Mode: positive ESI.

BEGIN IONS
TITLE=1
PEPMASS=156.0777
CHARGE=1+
81.0453 8 C4H5N2+ from *Cc1c[nH]cn1
82.0527 18
83.0614 38 C4H7N2+ from *Cc1c[nH]cn1
84.0655 3
93.0458 35 C5H5N2+
94.0456 2
95.0605 4 C5H7N2+
110.0720 100 C5H8N3+ histidine immonium
111.0754 9
112.0570 3
END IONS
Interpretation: Putatively histidine (C6H9N3O2, [M+H]+): NC(Cc1c[nH]cn1)C(=O)O. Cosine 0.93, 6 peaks. RT 0.2 min.

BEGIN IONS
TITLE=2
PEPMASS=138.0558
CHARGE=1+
78.0343 12 C5H4N+
91.0554 11
92.0263 7 C6H4O+•
92.0505 37 C6H6N+
93.0571 13 C6H7N+•
94.0662 55 C6H8N+
110.0613 7 C6H8NO+
119.0361 39
136.0630 22
138.0556 100 C7H8NO2+ (precursor)
END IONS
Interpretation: Composition C7H8NO2+; not identified further. Class: Pyridines and derivatives. Estimated probability 1.00. RT 0.3 min.

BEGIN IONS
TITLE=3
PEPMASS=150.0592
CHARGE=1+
61.0121 100 C2H5S+
63.0084 8
70.9955 9 C3H3S+
74.0249 36 C2H4NO2+
84.0452 26 C4H6NO+
87.0274 56 C4H7S+
102.0560 36 C4H8NO2+
104.0547 24
133.0322 43 C5H9O2S+
135.0291 10
END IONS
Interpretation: Best structure, with high confidence: Methionine, CSCCC(N)C(=O)O (C5H11NO2S, [M+H]+). Class: Carboxylic acids and derivatives. Estimated probability 0.96. RT 0.3 min.
Candidates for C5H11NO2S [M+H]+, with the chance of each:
Methionine, CSCCC(N)C(=O)O: 0.96
something else: 0.04

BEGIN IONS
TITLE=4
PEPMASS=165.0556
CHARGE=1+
77.0393 31 C6H5+
91.0551 48 C7H7+
94.0416 6
95.0499 100 C6H7O+
96.0536 9
103.0547 7 C8H7+
105.0457 15
119.0500 40 C8H7O+
120.0554 7
123.0449 39
END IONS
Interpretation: Composition C9H9O3+; not identified further. Estimated probability 1.00. RT 0.3 min.

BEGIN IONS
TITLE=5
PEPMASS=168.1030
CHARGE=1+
65.0415 9
91.0552 100 C7H7+
103.0555 27 C8H7+
107.0496 8 C7H7O+
119.0501 20 C8H7O+
120.0820 24 C8H10N+
123.0811 8 C8H11O+
126.0675 10
136.0530 20 C8H8O2+•
151.0767 30 C9H11O2+
END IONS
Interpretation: Likely formula C9H13NO2 ([M+H]+, ion C9H14NO2+). Estimated probability 0.93. RT 0.4 min.

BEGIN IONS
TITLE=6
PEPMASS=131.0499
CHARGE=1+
77.0395 53 C6H5+
78.0431 8
81.0354 6
95.0509 6
102.0478 5
103.0551 100 C8H7+
104.0589 7
105.0453 28
106.0488 5
END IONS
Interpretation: Composition C9H7O+; not identified further. Estimated probability 1.00. RT 0.5 min.

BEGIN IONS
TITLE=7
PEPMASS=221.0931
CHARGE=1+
107.0504 3
130.0662 86 C9H8N+
131.0689 9
132.0458 100 C8H6NO+
133.0482 6
157.0772 24 C10H9N2+
158.0612 77 C10H8NO+
159.0654 6
175.0874 26 C10H11N2O+
186.0551 2
END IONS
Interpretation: Likely formula C11H12N2O3 ([M+H]+, ion C11H13N2O3+). Class: Indoles and derivatives. Estimated probability 0.98. RT 0.6 min.
Candidates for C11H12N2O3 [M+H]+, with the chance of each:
Oxindolylalanine, NC(CC1C(=O)Nc2ccccc21)C(=O)O: 0.39
2-amino-3-(3-hydroxyindol-3-yl)propanoic acid, NC(CC1(O)C=Nc2ccccc21)C(=O)O: 0.05
2-(3-amino-2-oxo-3,4-dihydro-1H-quinolin-4-yl)acetic acid, NC1C(=O)Nc2ccccc2C1CC(=O)O: 0.04
NC1CC2(O)C(O)c3ccccc3N2C1=O (in silico): 0.03
something else: 0.49

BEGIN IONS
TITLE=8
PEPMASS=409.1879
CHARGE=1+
118.0659 2
132.0816 2
144.0818 6 C10H10N+
146.0610 28 C9H8NO+
147.0639 2
159.0928 6 C10H11N2+
170.0611 2
188.0717 100 C11H10NO2+
189.0749 12
205.0981 13 C11H13N2O2+
END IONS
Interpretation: Composition C22H25N4O4+; not identified further. Class: Indoles and derivatives. Estimated probability 0.99. RT 0.9 min.
Candidates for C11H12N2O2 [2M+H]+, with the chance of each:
Tryptophan, NC(Cc1c[nH]c2ccccc12)C(=O)O: 0.30
something else: 0.70

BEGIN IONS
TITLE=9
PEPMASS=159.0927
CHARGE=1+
115.0553 72 C9H7+
116.0525 15
117.0583 100 C8H7N+•
118.0623 15
130.0660 88 C9H8N+
132.0816 68 C9H10N+
140.0512 14
142.0663 35 C10H8N+
143.0732 14 C10H9N+•
159.0927 14 C10H11N2+ (precursor)
END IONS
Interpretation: Likely formula C10H10N2 ([M+H]+, ion C10H11N2+). Class: Indoles and derivatives. Estimated probability 0.94. RT 0.9 min.
Candidates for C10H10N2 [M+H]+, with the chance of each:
1,2,3,4-tetrahydropyrrolo[2,3-b]indole, c1ccc2c3c([nH]c2c1)NCC3: 0.39
3-(aziridin-2-yl)-1H-indole, c1ccc2c(C3CN3)c[nH]c2c1: 0.10
2-(1H-indol-3-yl)ethanimine, N=CCc1c[nH]c2ccccc12: 0.06
something else: 0.45

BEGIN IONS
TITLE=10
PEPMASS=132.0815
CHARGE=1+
77.0398 8 C6H5+
89.0394 11 C7H5+
90.0462 10
93.0585 17 C6H7N+•
103.0552 17 C8H7+
115.0555 39 C9H7+
117.0592 100 C8H7N+•
118.0611 16
130.0661 80
132.0807 33 C9H10N+ (precursor)
END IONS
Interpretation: Composition C9H10N+; not identified further. Possibly formed in the source. Estimated probability 1.00. Co-elutes with scan 9, which gives this ion as a fragment: possibly formed in the source. RT 1.0 min.

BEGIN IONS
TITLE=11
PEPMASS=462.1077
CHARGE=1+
146.0610 33 C9H8NO+
163.0400 77 C9H7O3+
164.0433 7
164.0709 8
188.0713 100
189.0742 12
205.0968 15
228.0332 42
270.0438 12
288.0546 9
END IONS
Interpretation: Formula only (level 4): C20H12FN9O4, [M+H]+. RT 1.0 min.

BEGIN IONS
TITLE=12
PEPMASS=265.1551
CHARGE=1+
72.0818 8 C4H10N+
117.0353 37 C8H5O+
120.0798 10
137.0601 57
145.0289 94 C9H5O2+
146.0338 7
146.0626 7
149.0603 18 C9H9O2+
177.0563 100 C10H9O3+
178.0590 15
END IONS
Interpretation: Tentative: Feruloylputrescine (C14H20N2O3, [M+H]+), C(=O)(C=Cc1ccc(O)c(OC)c1)NCCCCN, or a close isomer. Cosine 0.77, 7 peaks. RT 1.2 min.

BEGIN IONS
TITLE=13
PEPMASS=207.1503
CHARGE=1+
91.0550 100 C7H7+
115.0555 26 C9H7+
117.0583 23 C8H7N+•
118.0659 77 C8H8N+
130.0661 20 C9H8N+
142.0665 22
143.0739 34 C10H9N+•
144.0808 25
146.0608 64
190.1222 21
END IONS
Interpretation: Likely formula C12H18N2O ([M+H]+, ion C12H19N2O+). Estimated probability 0.99. RT 1.2 min.

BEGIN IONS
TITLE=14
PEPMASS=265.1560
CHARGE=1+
89.0393 4 C7H5+
112.1136 5
117.0344 33 C8H5O+
123.0451 29
145.0297 98 C9H5O2+
146.0335 8
149.0607 19 C9H9O2+
177.0558 100 C10H9O3+
178.0586 11
222.1133 5
END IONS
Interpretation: [M+H]+ of C14H20N2O3. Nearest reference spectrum Feruloylputrescine, COc1cc(C=CC(=O)NCCCCN)ccc1O; the fit is partial, so an isomer is as likely. Class: Phenylpropanoids and polyketides / Cinnamic acids and derivatives. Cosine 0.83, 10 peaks. RT 2.3 min.

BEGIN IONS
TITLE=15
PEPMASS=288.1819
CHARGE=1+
107.0864 5 C8H11+
109.1022 8 C8H13+
164.1079 6
178.1595 9 C12H20N+
206.1554 14 C13H20NO+
214.1823 5 C12H24NO2+
224.1657 87 C13H22NO2+
225.1697 12
242.1763 100 C13H24NO3+
243.1827 12
END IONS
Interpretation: Likely formula C14H25NO5 ([M+H]+, ion C14H26NO5+). Estimated probability 0.94. RT 3.0 min.

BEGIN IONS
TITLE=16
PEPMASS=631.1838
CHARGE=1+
177.0552 3 C10H9O3+
232.0549 3
317.0873 5
347.0946 2 C21H15O5+
417.0675 2
479.1381 43 C17H28NaO14+
480.1423 19
481.1337 4 C20H26NaO12+
599.1564 3
631.1856 100 C25H36NaO17+ (precursor)
END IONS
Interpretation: Likely formula C25H36O17 ([M+Na]+, ion C25H36NaO17+). Estimated probability 0.96. RT 3.0 min.

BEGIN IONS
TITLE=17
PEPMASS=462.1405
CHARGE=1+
117.0339 4
124.0406 33 C6H6NO2+
125.0430 3
145.0293 33 C9H5O2+
146.0334 4
149.0608 3
177.0558 100 C10H9O3+
178.0591 12
321.0981 5 C16H17O7+
END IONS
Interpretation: Likely formula C22H23NO10 ([M+H]+, ion C22H24NO10+). Class: Cinnamic acids and derivatives. Estimated probability 0.95. RT 3.3 min.
Candidates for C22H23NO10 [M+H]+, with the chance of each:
COc1cc(C=CC(=O)OCC2OC(OC(=O)c3cccnc3)C(O)C(O)C2O)ccc1O (in silico): 0.10
COc1cc(C=CC(=O)OCC2OC([n+]3cccc(C(=O)[O-])c3)C(O)C(O)C2O)ccc1O (in silico): 0.06
something else: 0.84

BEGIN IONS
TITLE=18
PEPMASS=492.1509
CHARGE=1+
119.0494 8 C8H7O+
124.0403 45 C6H6NO2+
125.0427 3
147.0450 13 C9H7O2+
175.0404 56 C10H7O3+
176.0443 7
207.0667 100 C11H11O4+
208.0698 15
351.1073 8
369.1209 2
END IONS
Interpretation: Likely formula C23H25NO11 ([M+H]+, ion C23H26NO11+). Class: Cinnamic acids and derivatives. Estimated probability 0.97. RT 3.4 min.
Candidates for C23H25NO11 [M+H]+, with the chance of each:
COc1cc(C=CC(=O)OCC2OC(OC(=O)c3cccnc3)C(O)C(O)C2O)cc(OC)c1O (in silico): 0.21
something else: 0.79

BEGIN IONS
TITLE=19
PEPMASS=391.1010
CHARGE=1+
145.0285 18 C9H5O2+
149.0233 7
177.0555 49 C10H9O3+
179.0340 7
179.0692 8
197.0425 20 C7H10NaO5+
199.0378 30 C10H8NaO3+
215.0539 34 C7H12NaO6+
373.0937 11 C17H18NaO8+
391.1004 100 C17H20NaO9+ (precursor)
END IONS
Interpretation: C17H20O9, [M+Na]+: 3-O-Feruloylquinic acid or an isomer (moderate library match). COc1cc(C=CC(=O)OC2CC(O)(C(=O)O)CC(O)C2O)ccc1O. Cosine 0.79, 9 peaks. RT 3.4 min.

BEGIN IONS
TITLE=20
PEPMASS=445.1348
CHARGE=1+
117.0348 3
141.0191 2
145.0293 31 C9H5O2+
146.0330 3
149.0609 3
177.0556 100 C10H9O3+
178.0591 11
END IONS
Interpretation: Likely formula C19H24O12 ([M+H]+, ion C19H25O12+). Class: Organooxygen compounds. Estimated probability 0.99. RT 3.5 min.

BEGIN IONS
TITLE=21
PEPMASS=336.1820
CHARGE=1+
91.0556 8 C7H7+
119.0739 20 C8H9N+•
120.0818 39 C8H10N+
130.0662 10 C9H8N+
226.1598 9 C16H20N+
254.1555 27 C17H20NO+
272.1656 72 C17H22NO2+
273.1685 14
290.1760 100 C17H24NO3+
291.1795 28
END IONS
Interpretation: Likely formula C18H25NO5 ([M+H]+, ion C18H26NO5+). Class: Carboxylic acids and derivatives. Estimated probability 0.92. RT 3.8 min.

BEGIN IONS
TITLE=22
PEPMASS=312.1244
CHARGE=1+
89.0394 4
117.0346 32 C8H5O+
118.0369 4
134.0377 3
145.0293 100 C9H5O2+
146.0334 10
149.0611 17 C9H9O2+
177.0560 94 C10H9O3+
178.0588 8
END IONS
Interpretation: Composition C18H18NO4+; not identified further. Estimated probability 1.00. RT 3.9 min.

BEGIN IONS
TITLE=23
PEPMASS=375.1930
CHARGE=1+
97.1031 14
118.0679 12
125.0956 15
132.0822 45 C9H10N+
144.0816 36 C10H10N+
146.0616 100 C9H8NO+
147.0657 14
171.1040 14
180.1055 18
188.0724 100 C11H10NO2+
END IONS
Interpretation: Likely formula C20H26N2O5 ([M+H]+, ion C20H27N2O5+). Class: Carboxylic acids and derivatives. Estimated probability 0.98. RT 4.0 min.
Candidates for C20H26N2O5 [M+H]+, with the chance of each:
O=C(O)CCCCCCCC(=O)NC(Cc1c[nH]c2ccccc12)C(=O)O (in silico): 0.17
something else: 0.83

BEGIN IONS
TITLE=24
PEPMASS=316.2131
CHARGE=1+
152.1080 7 C9H14NO+
153.0922 6 C9H13O2+
178.1592 10
206.1538 22
224.1658 82 C13H22NO2+
225.1701 11
242.1765 17 C13H24NO3+
252.1975 17 C15H26NO2+
270.2076 100 C15H28NO3+
271.2109 17
END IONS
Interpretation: Likely formula C16H29NO5 ([M+H]+, ion C16H30NO5+). Estimated probability 0.82. RT 4.2 min.

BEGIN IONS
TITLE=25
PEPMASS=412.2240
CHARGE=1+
72.0826 7
120.0820 100 C8H10N+
121.0856 13
166.0865 7
219.1062 2
219.1516 33 C13H19N2O+
220.1572 3
223.1003 2
265.1550 3
410.3074 5
END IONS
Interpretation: Likely formula C23H29N3O4 ([M+H]+, ion C23H30N3O4+). Estimated probability 0.98. RT 4.2 min.
Candidates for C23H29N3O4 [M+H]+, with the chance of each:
Val-Phe-Phe, CC(C)C(N)C(=O)NC(Cc1ccccc1)C(=O)NC(Cc1ccccc1)C(=O)O: 0.22
Phe-Val-Phe, CC(C)C(NC(=O)C(N)Cc1ccccc1)C(=O)NC(Cc1ccccc1)C(=O)O: 0.07
something else: 0.71

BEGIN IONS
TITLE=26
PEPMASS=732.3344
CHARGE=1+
120.0818 88 C8H10N+
170.0610 16
171.0932 27
209.0931 16 C10H13N2O3+
215.0823 34 C12H11N2O2+
314.1508 39
316.1663 31
328.1669 14
360.1558 100
361.1591 23
END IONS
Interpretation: Level 4: C38H43F2N7O6 | [M+H]+. RT 4.3 min.

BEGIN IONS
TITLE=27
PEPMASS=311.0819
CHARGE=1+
92.0504 20 C6H6N+
108.0451 42 C6H6NO+
154.0621 12 C6H8N3O2+
155.0694 6
156.0123 35 C6H6NO2S+
156.0777 100 C6H10N3O2+
173.0593 9
218.0242 8 C6H8N3O4S+
245.1042 10 C12H13N4O2+
311.0819 15 C12H15N4O4S+ (precursor)
END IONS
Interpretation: Composition C12H15N4O4S+; not identified further. Class: Benzene and substituted derivatives. Estimated probability 1.00. RT 4.4 min.

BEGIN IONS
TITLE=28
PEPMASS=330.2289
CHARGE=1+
109.1018 7 C8H13+
152.1081 11 C9H14NO+
153.0908 6
170.1189 12 C9H16NO2+
220.1703 7 C14H22NO+
238.1814 47 C14H24NO2+
256.1917 11 C14H26NO3+
266.2135 10 C16H28NO2+
284.2234 100 C16H30NO3+
285.2256 15
END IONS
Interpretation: Likely formula C17H31NO5 ([M+H]+, ion C17H32NO5+). Class: Carboxylic acids and derivatives. Estimated probability 0.75. RT 4.4 min.

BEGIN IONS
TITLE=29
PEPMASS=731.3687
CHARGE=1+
85.0296 21 C4H5O2+
127.0400 20 C6H7O3+
145.0500 80 C6H9O4+
157.1224 8
163.0610 55 C6H11O5+
191.1803 20 C14H23+
209.1923 39 C14H25O+
227.2027 100 C14H27O2+
228.2043 16
325.1142 12 C12H21O10+
END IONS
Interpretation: Composition C32H59O18+; not identified further. Estimated probability 0.99. RT 4.8 min.

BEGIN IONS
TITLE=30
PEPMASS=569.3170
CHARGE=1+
85.0296 17 C4H5O2+
127.0403 14 C6H7O3+
135.1173 11 C10H15+
145.0508 35 C6H9O4+
157.1238 10 C9H17O2+
163.0610 14 C6H11O5+
191.1807 66 C14H23+
209.1904 73 C14H25O+
210.1931 15
227.2025 100 C14H27O2+
END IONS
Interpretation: Likely formula C26H48O13 ([M+H]+, ion C26H49O13+). Estimated probability 0.97. RT 4.9 min.

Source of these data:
Species named by the depositors: Homo sapiens
Acquired on: maXis
Sample: material: potatoes; method: C18 RP-UHPLC, positive polarity, Bruker maXis Impact; extract: ethanol
Study: CIAO C18-LC-MS/MS Positive Polarity
Repository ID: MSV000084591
